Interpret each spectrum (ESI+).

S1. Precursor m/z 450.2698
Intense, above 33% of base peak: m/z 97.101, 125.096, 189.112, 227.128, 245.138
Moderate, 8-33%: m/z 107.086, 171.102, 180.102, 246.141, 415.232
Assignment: Composition C21H40NO9+; not identified further. Class: Glycerolipids. tR 240 s.
Assigned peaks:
97.101 = C7H13+
107.086 = C8H11+
125.096 = C8H13O+
171.102 = C9H15O3+
180.102 = C10H14NO2+
189.112 = C9H17O4+
227.128 = C12H19O4+
245.138 = C12H21O5+
415.232 = C21H35O8+ (loss of H2O + NH3)

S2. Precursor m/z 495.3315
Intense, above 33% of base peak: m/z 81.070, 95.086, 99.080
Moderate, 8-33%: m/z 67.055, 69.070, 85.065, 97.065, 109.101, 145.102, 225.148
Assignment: Composition C28H47O7+; not identified further. tR 244 s.
Assigned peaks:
67.055 = C5H7+
69.070 = C5H9+
81.070 = C6H9+
85.065 = C5H9O+
95.086 = C7H11+
97.065 = C6H9O+
99.080 = C6H11O+
109.101 = C8H13+
145.102 = C11H13+
225.148 = C13H21O3+
Ranked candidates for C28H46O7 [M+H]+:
Pladienolide A, CCC(O)C(C)C1OC1CC(C)C=CC=C(C)C1OC(=O)CC(O)CCC(C)(O)C(O)C=CC1C 0.10
CCC(O)C(C)C1OC1CC(C)C=CC=CC1OC(=O)C(C)C(O)CCC(C)(O)C(O)C=CC1C 0.07
CCC(O)C(C)C1OC1CC(C)(O)C=CC=C(C)C1OC(=O)CC(O)CCC(C)(O)CC=CC1C 0.04
CCC(O)C(C)C1OC1CC(C)C=CC=C(C)C1OC(=O)CC(O)CCC(C)(O)CCC(=O)C1C 0.03
something else 0.76

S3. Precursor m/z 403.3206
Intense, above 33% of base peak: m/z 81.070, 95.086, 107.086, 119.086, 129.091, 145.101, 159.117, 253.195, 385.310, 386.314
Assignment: Composition C26H43O3+; not identified further. Class: Steroids and steroid derivatives. tR 251 s.
Assigned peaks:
81.070 = C6H9+
95.086 = C7H11+
107.086 = C8H11+
119.086 = C9H11+
129.091 = C7H13O2+
145.101 = C11H13+
159.117 = C12H15+
385.310 = C26H41O2+ (loss of H2O)

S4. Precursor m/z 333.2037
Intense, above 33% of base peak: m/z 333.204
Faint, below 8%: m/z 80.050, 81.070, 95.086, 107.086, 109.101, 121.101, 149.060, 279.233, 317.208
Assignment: Composition C18H30NaO4+; not identified further. Another ion of the same compound would help confirm this. tR 253 s.
Assigned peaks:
81.070 = C6H9+
95.086 = C7H11+
107.086 = C8H11+
109.101 = C8H13+
121.101 = C9H13+
149.060 = C9H9O2+
333.204 = C18H30NaO4+ (precursor)

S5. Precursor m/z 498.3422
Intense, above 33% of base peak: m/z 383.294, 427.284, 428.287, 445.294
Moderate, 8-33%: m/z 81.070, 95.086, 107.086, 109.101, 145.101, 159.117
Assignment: Ion C27H48NO7+, likely [M+NH4]+ of C27H44O7; structure open. Class: Steroids and steroid derivatives. tR 260 s.
Assigned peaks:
81.070 = C6H9+
95.086 = C7H11+
107.086 = C8H11+
109.101 = C8H13+
145.101 = C11H13+
159.117 = C12H15+
383.294 = C26H39O2+
427.284 = C27H39O4+ (loss of H9NO3)
445.294 = C27H41O5+ (loss of 2 H2O + NH3)
Ranked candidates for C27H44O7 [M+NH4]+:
CC(CCCC(C(=O)O)C(=O)O)C1CCC2C3C(O)CC4CC(O)CCC4(C)C3CC(O)C12C (in silico) 0.13
something else 0.87

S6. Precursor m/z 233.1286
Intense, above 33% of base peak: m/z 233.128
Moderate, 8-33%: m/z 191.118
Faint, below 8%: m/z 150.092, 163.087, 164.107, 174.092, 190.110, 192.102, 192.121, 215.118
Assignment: Composition C13H17N2O2+; not identified further. tR 263 s.
Assigned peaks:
150.092 = C9H12NO+ (loss of C4H5NO)
163.087 = C9H11N2O+ (loss of C4H6O)
164.107 = C10H14NO+ (loss of C3H3NO)
174.092 = C11H12NO+ (loss of C2H5NO)
190.110 = C11H14N2O+•
191.118 = C11H15N2O+ (loss of C2H2O)
192.102 = C11H14NO2+ (loss of C2H3N)
215.118 = C13H15N2O+ (loss of H2O)
233.128 = C13H17N2O2+ (precursor)

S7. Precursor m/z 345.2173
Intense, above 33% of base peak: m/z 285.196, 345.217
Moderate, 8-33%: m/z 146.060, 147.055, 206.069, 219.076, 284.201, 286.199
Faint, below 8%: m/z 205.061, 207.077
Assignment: Ion C20H29N2O3+, likely [M+H]+ of C20H28N2O3; structure open. tR 263 s.
Assigned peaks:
146.060 = C9H8NO+
147.055 = C8H7N2O+
205.061 = C10H9N2O3+
206.069 = C10H10N2O3+•
207.077 = C10H11N2O3+
219.076 = C11H11N2O3+
284.201 = C19H26NO+ (loss of CH3NO2)
285.196 = C18H25N2O+ (loss of C2H4O2)
345.217 = C20H29N2O3+ (precursor)

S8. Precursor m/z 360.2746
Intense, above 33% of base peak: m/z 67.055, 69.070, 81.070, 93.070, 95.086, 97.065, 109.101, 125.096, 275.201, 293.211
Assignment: Composition C19H38NO5+; not identified further. Class: Fatty Acyls. tR 272 s.
Assigned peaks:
67.055 = C5H7+
69.070 = C5H9+
81.070 = C6H9+
93.070 = C7H9+
95.086 = C7H11+
97.065 = C6H9O+
109.101 = C8H13+
125.096 = C8H13O+
275.201 = C18H27O2+ (loss of CH11NO3)
293.211 = C18H29O3+ (loss of CH9NO2)

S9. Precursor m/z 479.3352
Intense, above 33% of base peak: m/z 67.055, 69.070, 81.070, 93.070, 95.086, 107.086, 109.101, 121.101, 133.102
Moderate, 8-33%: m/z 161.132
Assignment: Composition C28H47O6+; not identified further. tR 272 s.
Assigned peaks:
67.055 = C5H7+
69.070 = C5H9+
81.070 = C6H9+
93.070 = C7H9+
95.086 = C7H11+
107.086 = C8H11+
109.101 = C8H13+
121.101 = C9H13+
133.102 = C10H13+
161.132 = C12H17+

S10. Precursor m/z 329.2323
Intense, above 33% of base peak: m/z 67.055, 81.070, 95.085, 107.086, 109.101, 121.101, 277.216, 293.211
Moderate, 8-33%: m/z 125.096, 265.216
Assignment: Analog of FA 18:2;O; mass difference +31.9898, +O2. Ion C18H33O5+, neutral C18H32O5. The formula is firmer than the structure. tR 273 s.
Assigned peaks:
67.055 = C5H7+
81.070 = C6H9+
95.085 = C7H11+
107.086 = C8H11+
109.101 = C8H13+
121.101 = C9H13+
125.096 = C8H13O+
293.211 = C18H29O3+ (loss of 2 H2O)

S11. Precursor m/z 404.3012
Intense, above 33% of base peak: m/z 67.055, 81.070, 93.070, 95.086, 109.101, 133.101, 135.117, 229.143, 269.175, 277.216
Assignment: Composition C21H42NO6+; not identified further. tR 275 s.
Assigned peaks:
67.055 = C5H7+
81.070 = C6H9+
93.070 = C7H9+
95.086 = C7H11+
109.101 = C8H13+
133.101 = C10H13+
135.117 = C10H15+
229.143 = C12H21O4+
277.216 = C18H29O2+

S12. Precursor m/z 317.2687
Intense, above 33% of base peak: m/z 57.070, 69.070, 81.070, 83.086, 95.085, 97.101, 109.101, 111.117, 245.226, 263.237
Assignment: Ion C18H37O4+, likely [M+H]+ of C18H36O4; structure open. Class: Fatty Acyls. tR 275 s.
Assigned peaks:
57.070 = C4H9+
69.070 = C5H9+
81.070 = C6H9+
83.086 = C6H11+
95.085 = C7H11+
97.101 = C7H13+
109.101 = C8H13+
111.117 = C8H15+
245.226 = C18H29+ (loss of H8O4)
263.237 = C18H31O+ (loss of 3 H2O)

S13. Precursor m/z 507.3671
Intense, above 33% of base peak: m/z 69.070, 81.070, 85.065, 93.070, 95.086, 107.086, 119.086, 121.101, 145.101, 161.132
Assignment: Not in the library, but it fragments like a known compound (CC(C(O)C=CC(C)(C)O)C1CCC2(C)C3C(=O)C=C4C(CCC(O)C4(C)C)C3(C)CCC12C) offset by +34.0055 = +H2O2. Likely C30H50O6, observed as [M+H]+. Probably two hydroxyls across a double bond; the site is not known. The link is tentative. tR 277 s.
Assigned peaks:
69.070 = C5H9+
81.070 = C6H9+
93.070 = C7H9+
95.086 = C7H11+
107.086 = C8H11+
119.086 = C9H11+
121.101 = C9H13+
145.101 = C11H13+
161.132 = C12H17+

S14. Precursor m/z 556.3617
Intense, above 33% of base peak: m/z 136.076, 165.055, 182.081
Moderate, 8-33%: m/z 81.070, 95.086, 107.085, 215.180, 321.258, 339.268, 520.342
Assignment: Tyr-DCA, CC(CCC(=O)NC(Cc1ccc(O)cc1)C(=O)O)C1CCC2C3CCC4CC(O)CCC4(C)C3CC(O)C12C or a close isomer (C33H49NO6, [M+H]+). Class: Steroids and steroid derivatives. tR 278 s.
Assigned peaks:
81.070 = C6H9+
95.086 = C7H11+
107.085 = C8H11+
136.076 = C8H10NO+
165.055 = C9H9O3+
182.081 = C9H12NO3+
215.180 = C16H23+
321.258 = C24H33+
339.268 = C24H35O+
520.342 = C33H46NO4+ (loss of 2 H2O)
Ranked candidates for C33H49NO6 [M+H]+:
Tyr-DCA, CC(CCC(=O)NC(Cc1ccc(O)cc1)C(=O)O)C1CCC2C3CCC4CC(O)CCC4(C)C3CC(O)C12C 0.43
Tyr-CDCA, CC(CCC(=O)NC(Cc1ccc(O)cc1)C(=O)O)C1CCC2C3C(O)CC4CC(O)CCC4(C)C3CCC12C 0.08
something else 0.49

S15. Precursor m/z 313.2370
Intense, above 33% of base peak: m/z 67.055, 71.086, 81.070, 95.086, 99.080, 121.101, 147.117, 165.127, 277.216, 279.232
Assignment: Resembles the [M+H-H2O]+ spectrum of FA 18:2;O (m/z 279.2319); the precursor differs by +H2O2. That gives C18H33O4+. Probably two hydroxyls across a double bond; the site is not known. The link is tentative. tR 287 s.
Assigned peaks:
67.055 = C5H7+
71.086 = C5H11+
81.070 = C6H9+
95.086 = C7H11+
99.080 = C6H11O+
121.101 = C9H13+
147.117 = C11H15+
165.127 = C11H17O+
277.216 = C18H29O2+ (loss of 2 H2O)

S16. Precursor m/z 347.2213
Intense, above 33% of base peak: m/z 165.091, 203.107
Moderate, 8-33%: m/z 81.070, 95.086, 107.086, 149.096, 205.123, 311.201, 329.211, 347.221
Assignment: Composition C21H31O4+; not identified further. tR 289 s.
Assigned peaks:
81.070 = C6H9+
95.086 = C7H11+
107.086 = C8H11+
149.096 = C10H13O+
165.091 = C10H13O2+
203.107 = C13H15O2+
205.123 = C13H17O2+
311.201 = C21H27O2+ (loss of 2 H2O)
329.211 = C21H29O3+ (loss of H2O)
347.221 = C21H31O4+ (precursor)

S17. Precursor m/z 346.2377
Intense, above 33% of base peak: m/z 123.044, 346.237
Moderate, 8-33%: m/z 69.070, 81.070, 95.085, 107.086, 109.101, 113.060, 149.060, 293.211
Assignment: Tentative composition C21H32NO3+. tR 293 s.
Assigned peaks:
69.070 = C5H9+
81.070 = C6H9+
95.085 = C7H11+
107.086 = C8H11+
109.101 = C8H13+
113.060 = C6H9O2+
123.044 = C7H7O2+
149.060 = C9H9O2+
293.211 = C18H29O3+ (loss of C3H3N)
346.237 = C21H32NO3+ (precursor)

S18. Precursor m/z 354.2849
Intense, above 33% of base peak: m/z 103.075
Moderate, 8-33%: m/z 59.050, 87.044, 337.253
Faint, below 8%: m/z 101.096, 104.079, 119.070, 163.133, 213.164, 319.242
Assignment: Ion C17H40NO6+, likely [M+NH4]+ of C17H36O6; structure open. Class: Organooxygen compounds. tR 299 s.
Assigned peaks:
59.050 = C3H7O+
87.044 = C4H7O2+
103.075 = C5H11O2+
Ranked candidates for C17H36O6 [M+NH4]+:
CCCCOCCOCCOCOCCOCCOCCCC 0.42
something else 0.58

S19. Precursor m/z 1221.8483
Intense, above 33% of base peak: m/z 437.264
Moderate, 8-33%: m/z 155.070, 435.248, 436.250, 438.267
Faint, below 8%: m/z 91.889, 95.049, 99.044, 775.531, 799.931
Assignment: Not annotated. tR 301 s.

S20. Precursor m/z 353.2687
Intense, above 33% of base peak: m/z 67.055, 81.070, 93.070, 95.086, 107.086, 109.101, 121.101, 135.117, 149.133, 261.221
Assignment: Lipid MG 18:3 (C21H36O4, [M+H]+); chains and positions are not fixed. tR 309 s.
Assigned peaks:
67.055 = C5H7+
81.070 = C6H9+
93.070 = C7H9+
95.086 = C7H11+
107.086 = C8H11+
109.101 = C8H13+
121.101 = C9H13+
135.117 = C10H15+
149.133 = C11H17+
261.221 = C18H29O+ (loss of C3H8O3)

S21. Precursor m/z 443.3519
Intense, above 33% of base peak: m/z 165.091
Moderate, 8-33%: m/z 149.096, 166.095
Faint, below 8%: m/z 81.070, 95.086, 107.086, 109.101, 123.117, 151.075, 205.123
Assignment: Composition C29H47O3+; not identified further. Class: Prenol lipids. tR 311 s.
Assigned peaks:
81.070 = C6H9+
95.086 = C7H11+
109.101 = C8H13+
149.096 = C10H13O+
151.075 = C9H11O2+
165.091 = C10H13O2+
205.123 = C13H17O2+

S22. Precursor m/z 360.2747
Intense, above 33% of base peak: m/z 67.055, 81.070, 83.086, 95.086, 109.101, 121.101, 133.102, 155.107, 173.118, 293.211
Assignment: Composition C19H38NO5+; not identified further. tR 313 s.
Assigned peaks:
67.055 = C5H7+
81.070 = C6H9+
83.086 = C6H11+
95.086 = C7H11+
109.101 = C8H13+
121.101 = C9H13+
133.102 = C10H13+
155.107 = C9H15O2+
173.118 = C9H17O3+
293.211 = C18H29O3+ (loss of CH9NO2)

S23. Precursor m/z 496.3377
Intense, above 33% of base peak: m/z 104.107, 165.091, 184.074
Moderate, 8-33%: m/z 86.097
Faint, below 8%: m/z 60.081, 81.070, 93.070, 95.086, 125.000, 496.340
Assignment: Composition C24H51NO7P+; not identified further. Class: Glycerophospholipids. tR 318 s.
Assigned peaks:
60.081 = C3H10N+
81.070 = C6H9+
86.097 = C5H12N+
93.070 = C7H9+
95.086 = C7H11+
104.107 = C5H14NO+
125.000 = C2H6O4P+
165.091 = C10H13O2+
184.074 = C5H15NO4P+
496.340 = C24H51NO7P+ (precursor)

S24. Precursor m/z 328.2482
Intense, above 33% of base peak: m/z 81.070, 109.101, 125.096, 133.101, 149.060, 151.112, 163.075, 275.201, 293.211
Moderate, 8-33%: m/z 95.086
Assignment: Composition C18H34NO4+; not identified further. tR 318 s.
Assigned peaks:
81.070 = C6H9+
95.086 = C7H11+
109.101 = C8H13+
125.096 = C8H13O+
133.101 = C10H13+
149.060 = C9H9O2+
151.112 = C10H15O+
163.075 = C10H11O2+
275.201 = C18H27O2+ (loss of 2 H2O + NH3)
293.211 = C18H29O3+ (loss of H2O + NH3)

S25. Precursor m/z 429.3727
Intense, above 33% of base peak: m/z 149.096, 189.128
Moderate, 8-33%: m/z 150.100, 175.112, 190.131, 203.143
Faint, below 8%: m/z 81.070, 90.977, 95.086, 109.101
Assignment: Composition C29H49O2+; not identified further. Class: Prenol lipids. tR 319 s.
Assigned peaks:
81.070 = C6H9+
95.086 = C7H11+
109.101 = C8H13+
149.096 = C10H13O+
175.112 = C12H15O+
189.128 = C13H17O+
203.143 = C14H19O+

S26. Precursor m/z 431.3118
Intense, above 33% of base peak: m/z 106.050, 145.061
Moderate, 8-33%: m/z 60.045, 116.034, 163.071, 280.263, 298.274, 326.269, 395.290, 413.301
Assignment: Ion C22H43N2O6+, likely [M+H]+ of C22H42N2O6; structure open. Class: Carboxylic acids and derivatives. tR 321 s.
Assigned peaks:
60.045 = C2H6NO+
106.050 = C3H8NO3+
116.034 = C4H6NO3+
145.061 = C5H9N2O3+
163.071 = C5H11N2O4+
280.263 = C18H34NO+
298.274 = C18H36NO2+
326.269 = C19H36NO3+
395.290 = C22H39N2O4+ (loss of 2 H2O)
413.301 = C22H41N2O5+ (loss of H2O)
Ranked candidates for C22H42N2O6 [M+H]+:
N-3-hydroxy-13-methyl-hexadecanoyl glycyl-serine, CC(C)CCCCCCCCCCCC(O)CC(=O)NCC(=O)NC(CO)C(=O)O 0.30
CCCCCCCCCCCCCCC(O)CC(=O)NCC(=O)NC(CO)C(=O)O (in silico) 0.03
CCCC(C)CCCCCCCCCC(O)CC(=O)NCC(=O)NC(CO)C(=O)O 0.03
something else 0.64

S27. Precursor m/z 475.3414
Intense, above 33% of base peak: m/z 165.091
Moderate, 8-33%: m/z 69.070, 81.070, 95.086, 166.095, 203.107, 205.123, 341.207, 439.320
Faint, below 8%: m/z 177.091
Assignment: Composition C29H47O5+; not identified further. Class: Prenol lipids. tR 323 s.
Assigned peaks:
69.070 = C5H9+
81.070 = C6H9+
95.086 = C7H11+
165.091 = C10H13O2+
177.091 = C11H13O2+
203.107 = C13H15O2+
205.123 = C13H17O2+
439.320 = C29H43O3+ (loss of 2 H2O)

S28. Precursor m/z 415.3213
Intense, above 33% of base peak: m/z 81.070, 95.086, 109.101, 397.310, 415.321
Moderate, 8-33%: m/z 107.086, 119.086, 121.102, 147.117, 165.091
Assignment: Composition C27H43O3+; not identified further. Class: Steroids and steroid derivatives. tR 323 s.
Assigned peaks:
81.070 = C6H9+
95.086 = C7H11+
107.086 = C8H11+
109.101 = C8H13+
119.086 = C9H11+
121.102 = C9H13+
147.117 = C11H15+
165.091 = C10H13O2+
397.310 = C27H41O2+ (loss of H2O)
415.321 = C27H43O3+ (precursor)

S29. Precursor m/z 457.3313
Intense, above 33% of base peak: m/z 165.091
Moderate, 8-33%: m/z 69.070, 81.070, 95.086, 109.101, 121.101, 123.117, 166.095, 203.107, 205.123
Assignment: Composition C29H45O4+; not identified further. Class: Prenol lipids. tR 324 s.
Assigned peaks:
69.070 = C5H9+
81.070 = C6H9+
95.086 = C7H11+
109.101 = C8H13+
121.101 = C9H13+
123.117 = C9H15+
165.091 = C10H13O2+
203.107 = C13H15O2+
205.123 = C13H17O2+

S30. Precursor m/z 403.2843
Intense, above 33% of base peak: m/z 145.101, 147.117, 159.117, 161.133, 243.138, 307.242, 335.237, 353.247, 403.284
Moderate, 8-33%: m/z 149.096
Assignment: Composition C25H39O4+; not identified further. Class: Steroids and steroid derivatives. tR 330 s.
Assigned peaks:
145.101 = C11H13+
147.117 = C11H15+
149.096 = C10H13O+
159.117 = C12H15+
161.133 = C12H17+
243.138 = C16H19O2+
307.242 = C23H31+ (loss of C2H8O4)
335.237 = C24H31O+ (loss of CH8O3)
353.247 = C24H33O2+ (loss of CH6O2)
403.284 = C25H39O4+ (precursor)

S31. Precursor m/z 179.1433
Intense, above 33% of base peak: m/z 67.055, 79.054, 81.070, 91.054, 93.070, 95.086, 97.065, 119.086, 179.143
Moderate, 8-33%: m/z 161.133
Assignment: Composition C12H19O+; not identified further. tR 333 s.
Assigned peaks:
67.055 = C5H7+
79.054 = C6H7+
81.070 = C6H9+ (loss of C6H10O)
91.054 = C7H7+ (loss of C5H12O)
93.070 = C7H9+ (loss of C5H10O)
95.086 = C7H11+ (loss of C5H8O)
97.065 = C6H9O+ (loss of C6H10)
119.086 = C9H11+ (loss of C3H8O)
161.133 = C12H17+ (loss of H2O)
179.143 = C12H19O+ (precursor)

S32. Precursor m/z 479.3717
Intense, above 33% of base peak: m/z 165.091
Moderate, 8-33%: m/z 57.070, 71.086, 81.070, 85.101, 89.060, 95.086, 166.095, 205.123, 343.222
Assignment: Ion C29H51O5+, likely [M+H]+ of C29H50O5; structure open. Class: Prenol lipids. tR 340 s.
Assigned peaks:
57.070 = C4H9+
71.086 = C5H11+
81.070 = C6H9+
85.101 = C6H13+
95.086 = C7H11+
165.091 = C10H13O2+
205.123 = C13H17O2+
Ranked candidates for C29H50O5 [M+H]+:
Cc1c(C)c2c(c(C)c1O)CCC(C)(CCCC(C)CCCC(C)(O)CCC(O)C(C)(C)O)O2 0.28
Cc1c(C)c2c(c(C)c1O)CCC(C)(CCCC(CO)CCCC(CO)CCCC(C)CO)O2 0.08
CCC(O)C(O)CCC(C)(O)CCCC(C)CCCC1(C)CCc2c(C)c(O)c(C)c(C)c2O1 0.07
something else 0.57

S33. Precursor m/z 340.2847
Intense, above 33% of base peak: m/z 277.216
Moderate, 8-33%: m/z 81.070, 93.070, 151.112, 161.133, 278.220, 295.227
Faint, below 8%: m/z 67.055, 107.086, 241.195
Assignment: Ion C20H38NO3+, likely [M+NH4]+ of C20H34O3; structure open. tR 343 s.
Assigned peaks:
67.055 = C5H7+
81.070 = C6H9+
93.070 = C7H9+
107.086 = C8H11+
151.112 = C10H15O+
161.133 = C12H17+
241.195 = C18H25+ (loss of C2H13NO3)
277.216 = C18H29O2+ (loss of C2H9NO)
295.227 = C18H31O3+ (loss of C2H7N)

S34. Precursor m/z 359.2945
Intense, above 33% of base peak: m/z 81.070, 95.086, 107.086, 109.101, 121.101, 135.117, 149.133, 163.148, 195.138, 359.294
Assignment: Composition C24H39O2+; not identified further. Class: Steroids and steroid derivatives. tR 346 s.
Assigned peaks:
81.070 = C6H9+
95.086 = C7H11+
107.086 = C8H11+
109.101 = C8H13+
121.101 = C9H13+
135.117 = C10H15+
149.133 = C11H17+
163.148 = C12H19+
195.138 = C12H19O2+
359.294 = C24H39O2+ (precursor)

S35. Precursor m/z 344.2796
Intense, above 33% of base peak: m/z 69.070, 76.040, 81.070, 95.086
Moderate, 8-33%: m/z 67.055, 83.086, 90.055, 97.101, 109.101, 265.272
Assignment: Composition C19H38NO4+; not identified further. Class: Carboxylic acids and derivatives. tR 347 s.
Assigned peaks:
67.055 = C5H7+
69.070 = C5H9+
76.040 = C2H6NO2+
81.070 = C6H9+
83.086 = C6H11+
90.055 = C3H8NO2+
95.086 = C7H11+
97.101 = C7H13+
109.101 = C8H13+

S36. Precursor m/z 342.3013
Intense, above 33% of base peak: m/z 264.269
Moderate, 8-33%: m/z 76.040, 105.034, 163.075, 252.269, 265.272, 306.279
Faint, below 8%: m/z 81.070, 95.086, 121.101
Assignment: Level 3: C20H39NO3 | [M+H]+ | Cer 18:1;O2/2:0 or isomer. Class: ceramide. tR 348 s.
Assigned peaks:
81.070 = C6H9+
95.086 = C7H11+
121.101 = C9H13+
252.269 = C17H34N+ (loss of C3H6O3)
264.269 = C18H34N+ (loss of C2H6O3)
306.279 = C20H36NO+ (loss of 2 H2O)

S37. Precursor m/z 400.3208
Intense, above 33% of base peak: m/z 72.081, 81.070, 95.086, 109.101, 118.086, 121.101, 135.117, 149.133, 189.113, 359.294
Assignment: Tentative composition C26H42NO2+. tR 349 s.
Assigned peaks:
72.081 = C4H10N+
81.070 = C6H9+
95.086 = C7H11+
109.101 = C8H13+
118.086 = C5H12NO2+
121.101 = C9H13+
135.117 = C10H15+
149.133 = C11H17+
359.294 = C24H39O2+ (loss of C2H3N)

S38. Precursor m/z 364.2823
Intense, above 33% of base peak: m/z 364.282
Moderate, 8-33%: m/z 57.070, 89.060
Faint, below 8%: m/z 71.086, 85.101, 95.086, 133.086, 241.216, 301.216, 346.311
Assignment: Composition C20H39NNaO3+; not identified further. Another ion of the same compound would help confirm this. tR 349 s.
Assigned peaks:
57.070 = C4H9+
71.086 = C5H11+
85.101 = C6H13+
95.086 = C7H11+
241.216 = C15H29O2+
364.282 = C20H39NNaO3+ (precursor)
